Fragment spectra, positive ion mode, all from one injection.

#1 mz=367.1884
[367.190,7%] <precursor>,[365.132,7%],[365.101,7%],[311.127,13%] <C12H24O7P+ (C4H8 lost)>,[293.111,9%] <C12H22O6P+ (C4H10O lost)>,[255.061,27%] <C8H16O7P+>,[237.051,26%] <C8H14O6P+>,[198.998,25%] <C4H8O7P+>,[183.171,5%],[181.989,8%],[180.988,100%] <C4H6O6P+>,[162.975,10%],[152.992,10%],[134.982,6%] <C3H4O4P+>
What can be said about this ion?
Ion C16H32O7P+, likely [M+H]+ of C16H31O7P; structure open. Estimated probability 0.90. It comes off at 4.0 min.
Candidates for C16H31O7P [M+H]+, with the chance of each: 0.07 CCCCOC(=O)CC(C(=O)O)P(=O)(OCCCC)OCCCC (in silico); 0.05 CCCCOC(=O)CC(C(=O)OCCCC)P(=O)(OCC)OCC (in silico); 0.88 other

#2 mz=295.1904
[295.189,48%] <precursor>,[293.174,41%],[277.179,19%] <C17H25O3+ (H2O lost)>,[210.121,19%],[209.115,100%] <C12H17O3+ (C5H10O lost)>,[197.115,18%] <C11H17O3+ (C6H10O lost)>,[191.105,16%] <C12H15O2+>,[181.123,11%] <C11H17O2+>,[157.049,20%] <C7H9O4+>,[155.106,26%] <C9H15O2+>,[147.112,7%],[133.098,8%],[127.108,17%],[125.056,10%]
Annotation?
Composition C17H27O4+; not identified further. Estimated probability 0.92. It comes off at 3.3 min.

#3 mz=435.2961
[317.196,98%] <C16H29O6+>,[273.168,24%] <C14H25O5+>,[261.129,11%],[255.160,38%],[217.105,45%] <C10H17O5+>,[173.080,14%] <C8H13O4+>,[163.131,100%] <C8H19O3+>,[163.074,7%],[157.082,28%],[156.071,12%],[155.068,73%] <C8H11O3+>,[145.120,60%] <C8H17O2+>,[101.094,9%],[89.054,40%]
Which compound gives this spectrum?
Level 3: C22H42O8 | [M+H]+ | Bis[2-(2-butoxyethoxy)ethyl] hexandioate or isomer | CCCCOCCOCCOC(=O)CCCCC(=O)OCCOCCOCCCC. It comes off at 4.5 min.

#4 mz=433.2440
[431.245,15%],[416.235,19%],[415.233,94%] <C21H35O8+ (H2O lost)>,[398.230,8%],[397.223,33%] <C21H33O7+ (2 H2O lost)>,[388.296,11%],[246.139,10%],[245.137,59%] <C12H21O5+>,[228.131,12%],[227.126,100%] <C12H19O4+>,[189.109,23%] <C9H17O4+>,[175.110,7%] <C12H15O+>,[171.100,9%] <C9H15O3+>,[125.093,15%]
Best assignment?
Ion formula probably C21H37O9+. It comes off at 3.5 min.

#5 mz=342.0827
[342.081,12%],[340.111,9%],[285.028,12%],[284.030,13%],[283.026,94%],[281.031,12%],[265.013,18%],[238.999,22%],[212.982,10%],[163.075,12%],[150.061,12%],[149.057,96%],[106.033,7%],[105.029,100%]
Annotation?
Unassigned. It comes off at 4.2 min.

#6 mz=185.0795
[185.079,100%] <precursor>,[181.945,1%],[170.055,5%],[168.111,1%],[166.096,1%],[155.066,3%],[155.038,1%],[154.059,11%],[154.017,1%],[153.052,42%] <C8H9O3+ (CH4O lost)>,[139.027,1%],[125.056,9%],[123.044,1%] <C7H7O2+ (C2H6O2 lost)>,[99.040,1%]
Identity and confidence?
Putatively 3,4,5-Trimethoxyphenol (C9H12O4, [M+H]+): c1(OC)cc(O)cc(OC)c1OC. It comes off at 2.2 min.

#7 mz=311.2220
[311.221,41%] <precursor>,[295.193,36%],[293.212,80%] <C18H29O3+ (H2O lost)>,[276.203,19%],[275.200,39%] <C18H27O2+ (2 H2O lost)>,[211.168,100%] <C13H23O2+>,[209.115,29%] <C12H17O3+>,[193.157,42%] <C13H21O+>,[165.126,19%] <C11H17O+>,[155.104,42%] <C9H15O2+>,[151.111,18%] <C10H15O+>,[127.108,40%],[125.093,21%],[123.077,19%]
What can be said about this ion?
Composition C18H31O4+; not identified further. Estimated probability 0.99. It comes off at 3.2 min.

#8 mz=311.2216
[311.222,27%] <precursor>,[294.214,15%],[293.212,66%] <C18H29O3+ (H2O lost)>,[275.202,46%] <C18H27O2+ (2 H2O lost)>,[235.169,14%] <C15H23O2+ (C3H8O2 lost)>,[212.173,20%],[211.169,100%] <C13H23O2+>,[193.157,39%] <C13H21O+>,[189.126,17%],[169.119,21%],[155.104,38%] <C9H15O2+>,[127.109,31%],[125.093,14%],[123.078,16%] <C8H11O+>
Identity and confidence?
Composition C18H31O4+; not identified further. Estimated probability 0.99. It comes off at 3.2 min.

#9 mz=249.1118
[249.111,100%] <precursor>,[234.088,3%],[231.101,4%] <C14H15O3+ (H2O lost)>,[221.118,2%] <C13H17O3+ (CO lost)>,[204.074,3%],[199.080,2%],[198.066,2%],[189.091,5%] <C12H13O2+ (C2H4O2 lost)>,[188.076,3%],[187.074,11%] <C12H11O2+ (C2H6O2 lost)>,[170.073,4%],[161.096,4%] <C11H13O+ (C3H4O3 lost)>,[159.078,8%],[145.062,2%]
Best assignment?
Composition C14H17O4+; not identified further. Estimated probability 0.94. It comes off at 2.6 min.

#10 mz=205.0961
[205.094,7%] <precursor>,[189.068,6%],[188.069,100%] <C11H10NO2+ (NH3 lost)>,[178.043,3%],[170.058,4%] <C11H8NO+ (H2O + NH3 lost)>,[163.942,4%],[159.085,5%],[154.956,3%],[147.010,3%],[146.057,24%],[144.078,6%],[144.040,3%],[130.065,4%],[105.027,3%]
What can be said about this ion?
Neutral formula C11H12N2O2 ([M+H]+); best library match Tryptophan, SMILES NC(Cc1c[nH]c2ccccc12)C(=O)O. The spectrum does not separate it from O=C(O)CNCc1c[nH]c2ccccc12. (Indoles and derivatives). It comes off at 1.3 min.

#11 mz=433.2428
[417.240,3%],[416.235,16%],[415.233,94%] <C21H35O8+ (H2O lost)>,[398.232,6%],[397.223,39%] <C21H33O7+ (2 H2O lost)>,[377.153,5%],[246.141,7%],[245.138,69%] <C12H21O5+>,[235.131,5%] <C14H19O3+>,[228.130,7%],[227.127,100%] <C12H19O4+>,[189.109,22%],[171.099,12%] <C9H15O3+>,[125.094,12%] <C8H13O+>
Identity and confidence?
Ion formula probably C21H37O9+. It comes off at 3.5 min.

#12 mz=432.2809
[432.280,30%] <precursor>,[417.271,4%],[416.256,16%],[415.254,100%] <C18H39O10+ (NH3 lost)>,[371.226,3%],[327.197,9%] <C14H31O8+>,[303.088,4%],[265.164,4%],[177.111,35%] <C8H17O4+>,[134.087,4%],[133.083,64%],[90.058,3%],[89.055,25%],[87.041,5%]
Best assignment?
Composition C18H42NO10+; not identified further. Another ion of the same compound would help confirm this. Estimated probability 0.92. It comes off at 2.4 min.

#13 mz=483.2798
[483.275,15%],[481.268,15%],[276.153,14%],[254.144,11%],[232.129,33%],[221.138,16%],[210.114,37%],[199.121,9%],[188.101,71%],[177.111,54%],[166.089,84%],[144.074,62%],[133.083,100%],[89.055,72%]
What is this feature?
Unknown. It comes off at 2.9 min.

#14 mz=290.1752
[290.175,100%] <precursor>,[206.087,1%],[205.085,3%] <C12H13O3+ (C5H11N lost)>,[169.138,1%],[168.136,4%] <C10H18NO+>,[161.058,3%] <C10H9O2+>,[147.078,1%],[131.044,1%],[87.094,1%],[86.092,15%]
What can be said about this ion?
Tetrahydropiperine, C17H23NO3, [M+H]+, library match (level 2). SMILES O=C(CCCCc1ccc2c(c1)OCO2)N1CCCCC1. It comes off at 4.0 min.

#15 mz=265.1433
[265.143,100%] <precursor>,[248.135,15%],[247.132,54%] <C15H19O3+ (H2O lost)>,[229.123,17%] <C15H17O2+ (2 H2O lost)>,[217.122,13%] <C14H17O2+ (CH4O2 lost)>,[203.105,27%] <C13H15O2+ (C2H6O2 lost)>,[201.126,16%] <C14H17O+ (CH2O2 + H2O lost)>,[187.110,27%] <C13H15O+ (C2H6O3 lost)>,[175.110,23%] <C12H15O+ (C3H6O3 lost)>,[175.072,22%],[165.090,11%] <C10H13O2+>,[159.079,16%] <C11H11O+>,[145.098,13%],[135.077,18%]
Best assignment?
Composition C15H21O4+; not identified further. Estimated probability 1.00. It comes off at 2.2 min.

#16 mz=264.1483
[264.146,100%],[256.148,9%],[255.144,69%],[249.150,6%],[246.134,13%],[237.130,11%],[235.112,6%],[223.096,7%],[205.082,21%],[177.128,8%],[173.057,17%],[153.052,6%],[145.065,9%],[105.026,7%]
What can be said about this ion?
Not annotated. It comes off at 2.8 min.

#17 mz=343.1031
[343.103,9%] <precursor>,[341.191,8%],[325.091,8%] <C15H17O8+ (H2O lost)>,[199.057,12%] <C9H11O5+>,[182.052,10%],[181.048,100%] <C9H9O4+>,[164.079,3%],[163.073,20%] <C10H11O2+>,[155.068,3%],[140.044,4%],[127.036,5%],[99.040,3%],[97.025,4%],[81.027,3%]
What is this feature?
Composition C15H19O9+; not identified further. Estimated probability 0.99. It comes off at 2.5 min.

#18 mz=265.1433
[265.142,100%] <precursor>,[247.134,58%] <C15H19O3+ (H2O lost)>,[229.121,36%] <C15H17O2+ (2 H2O lost)>,[217.123,18%] <C14H17O2+ (CH4O2 lost)>,[204.112,22%],[203.107,44%] <C13H15O2+ (C2H6O2 lost)>,[201.123,20%],[193.081,27%],[187.109,37%] <C13H15O+ (C2H6O3 lost)>,[175.111,22%] <C12H15O+ (C3H6O3 lost)>,[175.075,50%] <C11H11O2+ (C4H10O2 lost)>,[161.093,35%],[147.079,27%] <C10H11O+>,[135.077,19%]
Identity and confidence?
Composition C15H21O4+; not identified further. Estimated probability 1.00. It comes off at 2.1 min.

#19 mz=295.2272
[295.226,42%] <precursor>,[278.212,15%],[277.217,100%] <C18H29O2+ (H2O lost)>,[189.108,23%],[182.083,16%],[167.056,16%],[161.133,22%] <C12H17+>,[153.125,13%] <C10H17O+>,[149.132,15%] <C11H17+>,[139.110,15%] <C9H15O+>,[135.115,14%] <C10H15+>,[125.093,21%],[121.096,22%],[99.075,18%]
Identity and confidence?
Composition C18H31O3+; not identified further. Estimated probability 0.99. It comes off at 4.1 min.

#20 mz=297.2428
[297.243,13%] <precursor>,[280.234,16%],[279.233,82%] <C18H31O2+ (H2O lost)>,[252.244,15%],[251.237,55%] <C17H31O+ (CH2O2 lost)>,[184.139,21%],[183.135,100%] <C11H19O2+>,[169.157,36%] <C11H21O+>,[169.121,65%] <C10H17O2+>,[141.124,10%],[127.109,9%],[123.113,17%],[121.097,12%],[109.098,14%]
What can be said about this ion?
Ion C18H33O3+, likely [M+H]+ of C18H32O3; structure open. Estimated probability 0.87. It comes off at 4.7 min.

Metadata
Source: Homo sapiens
MS platform: maXis
Study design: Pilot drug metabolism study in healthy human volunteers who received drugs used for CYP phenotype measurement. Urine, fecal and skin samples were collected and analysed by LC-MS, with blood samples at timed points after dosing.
Material: skin
Clinical group: healthy
Data set: DrugMetabolism
Keywords: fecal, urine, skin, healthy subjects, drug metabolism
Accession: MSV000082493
